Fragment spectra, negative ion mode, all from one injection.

{"title": 1, "pepmass": 401.2178, "charge": "1-", "peakList": {"59.014": [100, "C2H3O2-"], "113.092": 13, "312.776": 13, "87.009": [13, "C3H3O3-"], "283.967": 13}}
The ion is C20H33O8-. Confidence 0.99. Elutes at 669 s. Energy setting: 30.

{"title": 2, "pepmass": 271.1913, "charge": "1-", "peakList": {"271.192": [100, "precursor"], "87.009": [40, "C3H3O3- (C12H24O lost)"], "183.102": [35, "C10H15O3- (C5H12O lost)"], "227.129": [24, "C12H19O4- (C3H8 lost)"], "144.068": 22}}
The ion is C15H27O4-. Confidence 0.95. Elutes at 670 s. Energy setting: 30.

{"title": 3, "pepmass": 343.1395, "charge": "1-", "peakList": {"59.014": [100, "C2H3O2-"], "87.009": [37, "C3H3O3-"], "113.060": [26, "C6H9O2-"], "204.191": 24}}
The ion is C16H23O8-. Confidence 0.97. Elutes at 670 s. Energy setting: 30.

{"title": 4, "pepmass": 764.5227, "charge": "1-", "peakList": {"303.233": [100, "C20H31O2-"], "281.249": [49, "C18H33O2-"], "764.523": [9, "precursor"], "304.236": 7, "478.295": [5, "C23H45NO7P-"], "140.012": [5, "C2H7NO4P-"], "196.038": 4}}
phosphatidylethanolamine; PE 18:1_20:4; C43H76NO8P; [M-H]-. Elutes at 670 s. Energy setting: 30.

{"title": 5, "pepmass": 816.5752, "charge": "1-", "peakList": {"267.233": [100, "C17H31O2-"], "742.540": [27, "C41H77NO8P- (C3H6O2 lost)"], "255.233": [24, "C16H31O2-"], "279.233": [21, "C18H31O2-"], "281.248": [15, "C18H33O2-"], "253.219": 8, "268.237": 5, "492.312": 4, "295.266": 4, "743.544": 4, "168.043": 4}}
Lipid: PC 17:1_17:1 (C42H80NO8P, [M+CH3COO]-). Elutes at 670 s. Energy setting: 30.

{"title": 6, "pepmass": 273.1342, "charge": "1-", "peakList": {"273.135": [100, "precursor"], "59.014": [70, "C2H3O2-"], "213.078": [65, "C10H13O5- (C3H8O lost)"], "87.009": [34, "C3H3O3- (C10H18O3 lost)"], "136.171": 15, "97.065": [15, "C6H9O- (C7H12O5 lost)"], "147.164": 14}}
The ion is C13H21O6-. Confidence 1.00. Elutes at 670 s. Energy setting: 30.

{"title": 7, "pepmass": 317.1604, "charge": "1-", "peakList": {"59.014": [100, "C2H3O2-"], "99.045": [68, "C5H7O2-"], "317.161": [53, "precursor"], "87.009": [41, "C3H3O3-"], "113.061": [26, "C6H9O2-"], "57.035": [22, "C3H5O-"], "107.085": 15, "240.950": 14, "131.993": 13}}
The ion is C15H25O7-. Confidence 0.92. Elutes at 670 s. Energy setting: 30.

{"title": 8, "pepmass": 738.5075, "charge": "1-", "peakList": {"303.233": [100, "C20H31O2-"], "255.233": [40, "C16H31O2-"], "277.219": 31, "281.250": 20, "289.219": 20, "738.511": [14, "precursor"], "279.234": 11, "269.250": 10, "186.932": 9, "422.295": 8, "648.540": 7, "297.121": 7, "186.227": 7}}
Likely formula C41H74NO8P ([M-H]-, ion C41H73NO8P-). Confidence 0.98. Elutes at 670 s. Energy setting: 30.

{"title": 9, "pepmass": 389.1814, "charge": "1-", "peakList": {"59.014": [100, "C2H3O2-"], "87.009": [8, "C3H3O3-"], "57.035": [7, "C3H5O-"], "181.796": 5, "172.132": 4, "180.159": 4}}
The ion is C18H29O9-. Confidence 0.99. Elutes at 670 s. Energy setting: 30.

{"title": 10, "pepmass": 285.1343, "charge": "1-", "peakList": {"59.014": [100, "C2H3O2-"], "87.009": [41, "C3H3O3- (C11H18O3 lost)"], "285.135": [35, "precursor"]}}
The ion is C14H21O6-. Confidence 0.98. Elutes at 670 s. Energy setting: 30.

{"title": 11, "pepmass": 343.1759, "charge": "1-", "peakList": {"59.014": [100, "C2H3O2-"], "87.009": [32, "C3H3O3-"], "171.799": 26, "60.961": 20}}
The ion is C17H27O7-. Confidence 0.94. Elutes at 671 s. Energy setting: 30.

{"title": 12, "pepmass": 403.2334, "charge": "1-", "peakList": {"59.014": [100, "C2H3O2-"], "97.066": [21, "C6H9O-"], "113.061": [18, "C6H9O2-"], "57.035": [18, "C3H5O-"], "99.046": [17, "C5H7O2-"], "87.009": [17, "C3H3O3-"], "91.910": 16, "128.141": 15}}
The ion is C20H35O8-. Confidence 0.98. Elutes at 671 s. Energy setting: 30.

{"title": 13, "pepmass": 399.2385, "charge": "1-", "peakList": {"59.014": [100, "C2H3O2-"], "87.009": [27, "C3H3O3-"], "137.134": [26, "C10H17-"], "53.035": 23}}
The ion is C21H35O7-. Confidence 0.94. Elutes at 671 s. Energy setting: 30.

{"title": 14, "pepmass": 864.5744, "charge": "1-", "peakList": {"301.217": [100, "C20H29O2-"], "295.265": [58, "C19H35O2-"], "804.539": 29, "578.976": 21, "91.933": 20, "257.230": 20, "175.960": 20}}
Likely formula C47H82NO8P ([M+HCOO]-, ion C48H83NO10P-). Confidence 0.92. Elutes at 671 s. Energy setting: 30.

{"title": 15, "pepmass": 287.1863, "charge": "1-", "peakList": {"59.014": [100, "C2H3O2-"], "227.974": 16, "203.974": 13, "87.009": [5, "C3H3O3-"], "287.186": [4, "precursor"], "185.963": 3}}
The ion is C15H27O5-. This ion alone may not settle the call. Confidence 0.93. Elutes at 671 s. Energy setting: 30.

{"title": 16, "pepmass": 866.5906, "charge": "1-", "peakList": {"303.233": [100, "C20H31O2-"], "281.249": [46, "C18H33O2-"], "792.554": [26, "C45H79NO8P- (C3H6O2 lost)"], "506.325": [9, "C25H49NO7P-"], "304.236": 7, "259.243": [6, "C19H31-"], "301.217": [5, "C20H29O2-"], "168.043": [5, "C4H11NO4P-"], "793.557": 5, "283.264": [4, "C18H35O2-"], "224.069": 4, "282.252": 3}}
Fragments are those of a phosphatidylcholine. Mass fits PC 18:1_20:4, C46H82NO8P, as [M+CH3COO]-. Elutes at 672 s. Energy setting: 30.

{"title": 17, "pepmass": 750.5068, "charge": "1-", "peakList": {"301.217": [100, "C20H29O2-"], "269.249": [72, "C17H33O2-"], "257.227": [20, "C19H29-"], "750.500": [10, "precursor"], "466.296": 10, "302.221": 8, "140.011": [7, "C2H7NO4P-"], "196.038": [7, "C5H11NO5P-"], "270.253": 5, "203.181": [4, "C15H23-"]}}
[M-H]- of PE 17:0_20:5, C42H74NO8P (rule-based lipid annotation). Elutes at 672 s. Energy setting: 30.

{"title": 18, "pepmass": 301.1656, "charge": "1-", "peakList": {"59.014": [100, "C2H3O2-"], "301.166": [38, "precursor"], "57.035": [24, "C3H5O-"], "97.066": [21, "C6H9O-"], "87.009": [20, "C3H3O3-"], "77.909": 20, "243.124": [20, "C12H19O5- (C3H6O lost)"], "222.140": 19, "142.824": 19, "54.957": 18}}
The ion is C15H25O6-. Confidence 1.00. Elutes at 672 s. Energy setting: 30.

{"title": 19, "pepmass": 361.1864, "charge": "1-", "peakList": {"59.014": [100, "C2H3O2-"], "73.029": [21, "C3H5O2-"], "113.060": [18, "C6H9O2-"], "97.067": [14, "C6H9O-"]}}
The ion is C17H29O8-. Confidence 1.00. Elutes at 672 s. Energy setting: 30.

{"title": 20, "pepmass": 341.2331, "charge": "1-", "peakList": {"341.232": [100, "precursor"], "59.014": [80, "C2H3O2-"], "87.009": [33, "C3H3O3-"], "307.098": 29, "243.179": 27, "67.909": 26}}
The ion is C19H33O5-. Confidence 0.93. Elutes at 672 s. Energy setting: 30.

{"title": 21, "pepmass": 433.2439, "charge": "1-", "peakList": {"59.014": [100, "C2H3O2-"], "87.009": [15, "C3H3O3-"], "73.029": [13, "C3H5O2-"], "184.224": 12}}
The ion is C21H37O9-. Confidence 0.97. Elutes at 673 s. Energy setting: 30.

{"title": 22, "pepmass": 283.2642, "charge": "1-", "peakList": {"283.264": [100, "precursor"], "59.014": [1, "C2H3O2-"], "83.050": [1, "C5H7O-"], "120.988": 1, "239.170": 1}}
The ion is C18H35O2-. Possibly formed in the source. Confidence 0.96. Elutes at 673 s. Energy setting: 30.

{"title": 23, "pepmass": 878.5904, "charge": "1-", "peakList": {"301.217": [100, "C20H29O2-"], "295.264": [66, "C19H35O2-"], "804.555": [28, "C46H79NO8P- (C3H6O2 lost)"], "257.227": [18, "C19H29-"], "520.341": [11, "C26H51NO7P-"], "302.220": 7, "805.559": 6, "168.043": [5, "C4H11NO4P-"], "224.069": [4, "C7H15NO5P-"], "203.182": 3}}
[M+CH3COO]- of PC 19:1_20:5, C47H82NO8P (rule-based lipid annotation). Elutes at 673 s. Energy setting: 30.

{"title": 24, "pepmass": 257.1029, "charge": "1-", "peakList": {"257.104": [100, "precursor"], "153.092": [61, "C9H13O2- (C3H4O4 lost)"], "87.009": [56, "C3H3O3- (C9H14O3 lost)"], "59.014": [54, "C2H3O2- (C10H14O4 lost)"], "57.035": [49, "C3H5O-"], "155.071": [37, "C8H11O3- (C4H6O3 lost)"], "197.082": [33, "C10H13O4- (C2H4O2 lost)"], "224.213": 31}}
The ion is C12H17O6-. Confidence 0.99. Elutes at 673 s. Energy setting: 30.

{"title": 25, "pepmass": 273.0978, "charge": "1-", "peakList": {"59.014": [100, "C2H3O2-"], "213.077": [89, "C10H13O5- (C2H4O2 lost)"], "87.009": [66, "C3H3O3- (C9H14O4 lost)"], "273.099": [55, "precursor"], "57.035": [22, "C3H5O-"], "169.087": [20, "C9H13O3- (C3H4O4 lost)"], "71.076": 16, "99.046": [16, "C5H7O2- (C7H10O5 lost)"], "127.040": [16, "C6H7O3- (C6H10O4 lost)"], "61.907": 14}}
The ion is C12H17O7-. Confidence 0.99. Elutes at 673 s. Energy setting: 30.

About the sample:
Instrument: Thermo Orbitrap ID-X Tribrid
Run type: pooled QC
Method: negative mode lipidomics, C18
Sample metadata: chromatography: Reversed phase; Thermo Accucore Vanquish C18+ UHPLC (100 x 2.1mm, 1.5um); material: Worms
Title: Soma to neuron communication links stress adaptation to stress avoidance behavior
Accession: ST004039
